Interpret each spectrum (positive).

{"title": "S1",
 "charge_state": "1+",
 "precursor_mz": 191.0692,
 "peaks": [[176.0466,100,"C10H8O3+•"],[191.0704,76,"C11H11O3+ (precursor)"],[102.0464,51,"C8H6+•"],[145.0646,48,"C10H9O+ loss of CH2O2"],[147.0437,28,"C9H7O2+ loss of C2H4O"],[115.0542,27,"C9H7+ loss of C2H4O3"],[91.0540,27,"C7H7+"],[163.0744,22,"C10H11O2+ loss of CO"],[173.0597,21,"C11H9O2+ loss of H2O"],[107.0498,19,"C7H7O+ loss of C4H4O2"],[155.0591,15],[77.0382,15,"C6H5+"],[131.0490,14,"C9H7O+ loss of C2H4O2"],[130.0404,11,"C9H6O+•"],[117.0698,10,"C9H9+ loss of C2H2O3"],[177.0504,10],[105.0450,7],[148.0488,7],[129.0450,7],[127.0525,6],[119.0483,6,"C8H7O+ loss of C3H4O2"],[121.0274,6,"C7H5O2+ loss of C4H6O"]]}
Call: Likely formula C11H10O3 ([M+H]+, ion C11H11O3+). Estimated probability 0.97. RT = 9.1 min

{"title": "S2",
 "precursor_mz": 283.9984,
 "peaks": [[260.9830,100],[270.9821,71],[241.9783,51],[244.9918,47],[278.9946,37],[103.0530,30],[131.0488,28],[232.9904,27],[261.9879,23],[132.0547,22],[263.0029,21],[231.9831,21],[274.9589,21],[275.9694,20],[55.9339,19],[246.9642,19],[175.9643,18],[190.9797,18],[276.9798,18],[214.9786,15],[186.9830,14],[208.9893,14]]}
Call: Unassigned. RT = 9.1 min

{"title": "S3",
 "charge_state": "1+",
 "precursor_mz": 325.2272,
 "peaks": [[91.0540,100,"C7H7+"],[86.0970,79,"C5H12N+"],[233.1646,47,"C14H21N2O+ loss of C7H8"],[244.9878,31],[260.9828,25],[92.0562,23],[232.9881,20],[283.9970,17],[115.0515,16],[278.9944,13],[325.2272,12,"C21H29N2O+ (precursor)"],[242.9852,12],[271.9796,11],[84.0813,10,"C5H10N+"],[274.9636,10],[216.9918,10],[234.1622,9],[257.9699,8],[173.9702,8],[93.0661,7],[238.1186,7],[189.0547,7]]}
Call: The ion is C21H29N2O+. Estimated probability 0.98. RT = 9.1 min

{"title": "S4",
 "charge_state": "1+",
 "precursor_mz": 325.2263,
 "peaks": [[86.0965,100,"C5H12N+"],[91.0539,92,"C7H7+"],[233.1653,25,"C14H21N2O+ loss of C7H8"],[84.0804,23,"C5H10N+"],[325.2275,22,"C21H29N2O+ (precursor)"],[92.0575,16],[234.1649,14],[270.9814,8],[278.9964,6],[260.9854,5],[105.0680,4],[178.0159,4],[195.1379,4],[257.9664,4],[64.9780,4],[216.9965,4],[132.0812,4],[284.0001,4],[87.1005,3],[147.0687,3],[144.9551,3],[187.9830,3]]}
Call: [M]+ of C21H29N2O: Denatonium, CC[N+](CC)(CC(=O)Nc1c(C)cccc1C)Cc1ccccc1, or an isomer much like it. Class: Carboxylic acids and derivatives. Estimated probability 0.91. RT = 9.2 min.
Chance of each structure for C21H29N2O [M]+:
  Denatonium, CC[N+](CC)(CC(=O)Nc1c(C)cccc1C)Cc1ccccc1 0.43
  none of these 0.57

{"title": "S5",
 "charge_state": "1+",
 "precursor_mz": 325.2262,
 "peaks": [[91.0541,100,"C7H7+"],[86.0957,79,"C5H12N+"],[233.1641,34,"C14H21N2O+ loss of C7H8"],[325.2265,17,"C21H29N2O+ (precursor)"],[92.0561,7],[84.0801,5,"C5H10N+"],[87.0985,5],[78.8947,4],[234.1720,4],[56.0489,4],[278.9936,4],[134.0971,4],[58.0663,4],[226.9903,3],[233.1993,3],[236.0014,3],[87.1114,3],[45.9734,2],[95.0833,2],[213.0923,2],[188.9944,2],[116.1272,2]]}
Call: [M]+ of C21H29N2O: Denatonium, CC[N+](CC)(CC(=O)Nc1c(C)cccc1C)Cc1ccccc1, or an isomer much like it. Class: Carboxylic acids and derivatives. Estimated probability 0.92. RT = 9.2 min.
Chance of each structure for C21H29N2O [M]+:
  Denatonium, CC[N+](CC)(CC(=O)Nc1c(C)cccc1C)Cc1ccccc1 0.43
  none of these 0.57

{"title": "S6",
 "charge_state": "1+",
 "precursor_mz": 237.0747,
 "peaks": [[205.0486,100,"C11H9O4+ loss of CH4O"],[137.0236,74,"C7H5O3+"],[177.0550,59,"C10H9O3+ loss of C2H4O2"],[206.0544,32],[191.0693,27,"C11H11O3+ loss of CH2O2"],[102.0460,18,"C8H6+•"],[103.0536,18,"C8H7+"],[77.0381,15,"C6H5+"],[109.0286,14,"C6H5O2+"],[131.0490,14,"C9H7O+"],[138.0244,12],[147.0491,12],[163.0387,11,"C9H7O3+ loss of C3H6O2"],[82.0372,11],[148.0516,10,"C9H8O2+•"],[149.0615,9],[115.0546,9,"C9H7+"],[147.0788,8],[205.0052,8],[105.0416,7],[207.0491,7],[91.0569,7]]}
Call: Likely formula C12H12O5 ([M+H]+, ion C12H13O5+). Estimated probability 0.89. RT = 9.2 min

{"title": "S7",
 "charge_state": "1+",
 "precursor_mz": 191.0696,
 "peaks": [[176.0461,100,"C10H8O3+•"],[191.0691,97,"C11H11O3+ (precursor)"],[102.0471,50,"C8H6+•"],[145.0653,45,"C10H9O+ loss of CH2O2"],[91.0544,40,"C7H7+"],[173.0582,32],[105.0452,29],[115.0533,27,"C9H7+ loss of C2H4O3"],[131.0490,21,"C9H7O+ loss of C2H4O2"],[163.0759,19,"C10H11O2+ loss of CO"],[177.0508,19],[147.0443,16,"C9H7O2+ loss of C2H4O"],[107.0488,15,"C7H7O+ loss of C4H4O2"],[155.0606,14],[77.0384,11,"C6H5+"],[83.0136,9],[116.0584,9],[76.0293,9],[117.0742,9],[148.0516,9],[135.0822,8],[129.0441,8]]}
Call: Likely formula C11H10O3 ([M+H]+, ion C11H11O3+). Estimated probability 0.95. RT = 9.3 min

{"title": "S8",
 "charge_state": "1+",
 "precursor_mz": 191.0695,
 "peaks": [[191.0695,100,"C11H11O3+ (precursor)"],[176.0470,93,"C10H8O3+•"],[102.0458,77,"C8H6+•"],[115.0542,40,"C9H7+ loss of C2H4O3"],[145.0651,35,"C10H9O+ loss of CH2O2"],[163.0742,31,"C10H11O2+ loss of CO"],[147.0438,28,"C9H7O2+ loss of C2H4O"],[91.0529,25],[117.0703,24,"C9H9+ loss of C2H2O3"],[173.0575,21],[127.0542,18,"C10H7+ loss of CH2O2 + H2O"],[116.0595,17],[162.0640,15],[121.0290,14,"C7H5O2+ loss of C4H6O"],[130.0414,13,"C9H6O+•"],[177.0537,13,"C10H9O3+ loss of CH2"],[77.0391,13,"C6H5+"],[105.0354,13],[126.0483,12],[174.0629,12],[155.0591,12],[148.0520,12,"C9H8O2+•"]]}
Call: Likely formula C11H10O3 ([M+H]+, ion C11H11O3+). Estimated probability 0.94. RT = 9.3 min

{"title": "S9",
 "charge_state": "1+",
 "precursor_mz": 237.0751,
 "peaks": [[177.0535,100,"C10H9O3+ loss of C2H4O2"],[77.0381,34,"C6H5+"],[178.0561,21],[135.0458,17],[149.0591,11,"C9H9O2+ loss of C3H4O3"],[151.0381,10,"C8H7O3+ loss of C4H6O2"],[89.0385,10,"C7H5+"],[205.0475,10],[113.0231,9,"C5H5O3+"],[131.0487,9,"C9H7O+"],[91.0541,8,"C7H7+"],[57.0173,8],[105.0449,8],[78.0495,7],[82.0038,7],[181.0475,6],[66.9580,6],[96.0514,6],[59.0496,6,"C3H7O+"],[163.0384,6,"C9H7O3+ loss of C3H6O2"],[116.9081,6],[177.0903,5]]}
Call: Likely formula C12H12O5 ([M+H]+, ion C12H13O5+). Estimated probability 0.92. RT = 9.5 min

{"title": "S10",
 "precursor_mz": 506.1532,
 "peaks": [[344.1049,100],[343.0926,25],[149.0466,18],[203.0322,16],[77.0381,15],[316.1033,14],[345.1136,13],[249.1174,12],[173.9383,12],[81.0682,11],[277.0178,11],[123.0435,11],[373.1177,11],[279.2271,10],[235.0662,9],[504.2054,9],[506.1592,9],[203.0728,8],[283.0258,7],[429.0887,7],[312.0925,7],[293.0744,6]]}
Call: Unknown. RT = 10.6 min

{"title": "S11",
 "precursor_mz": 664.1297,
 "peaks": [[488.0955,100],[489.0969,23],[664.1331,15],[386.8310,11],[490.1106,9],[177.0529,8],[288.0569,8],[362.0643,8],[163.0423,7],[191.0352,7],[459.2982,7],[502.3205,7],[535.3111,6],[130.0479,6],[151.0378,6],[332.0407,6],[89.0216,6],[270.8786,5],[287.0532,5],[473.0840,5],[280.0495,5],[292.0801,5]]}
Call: Unassigned. RT = 11.4 min

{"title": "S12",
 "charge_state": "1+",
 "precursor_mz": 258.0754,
 "peaks": [[198.0554,100,"C12H8NO2+ loss of C2H4O2"],[115.0536,46,"C9H7+"],[140.0485,21,"C10H6N+"],[258.0790,16],[199.0591,11],[170.0645,10],[142.0652,9,"C10H8N+"],[143.0493,8,"C10H7O+"],[116.0544,7],[127.0536,7,"C10H7+"],[141.0556,7],[188.0659,6],[156.0610,6],[155.0635,6],[130.0303,6],[130.1417,6],[244.0580,6],[103.0535,5,"C8H7+"],[226.0516,4],[129.0691,4,"C10H9+"],[141.0296,4],[157.0498,4]]}
Call: Likely formula C14H11NO4 ([M+H]+, ion C14H12NO4+). Estimated probability 0.96. RT = 11.9 min

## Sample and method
Acquired on: Bruker Daltonics maXis series
Preparation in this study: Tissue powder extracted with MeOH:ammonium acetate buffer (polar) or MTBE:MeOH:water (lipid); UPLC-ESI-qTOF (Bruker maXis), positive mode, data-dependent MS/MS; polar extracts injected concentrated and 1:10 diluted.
Method: concentrated injection, positive mode
Run type: pooled QC
Study: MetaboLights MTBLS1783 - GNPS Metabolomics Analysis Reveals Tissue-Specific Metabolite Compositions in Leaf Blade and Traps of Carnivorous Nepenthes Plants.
Keywords: GNPS Metabolomics MetaboLights
Repository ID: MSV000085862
